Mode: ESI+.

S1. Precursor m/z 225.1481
strong (>30%): 81.0712 83.0860 [C6H11+] 95.0869 97.1016 [C7H13+] 99.0454 109.1013 [C8H13+] 123.0806 [C8H11O+] 149.0982 207.1377 [C13H19O2+ (H2O lost)] 225.1512 [precursor]
Result: Ion formula C13H21O3+; adduct and structure open. Confidence 0.98. tR 0.2 min.

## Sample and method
Species named by the depositors: Bike
MS platform: Q Exactive
Preparation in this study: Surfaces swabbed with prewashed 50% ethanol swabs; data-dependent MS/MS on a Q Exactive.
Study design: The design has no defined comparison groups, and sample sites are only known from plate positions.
Run details: material: swab of bike, helmet or lock surface; extract: 50% ethanol swab; setting: bike and helmet surfaces
Data set: Wide MS Course Human Habitat Group 1
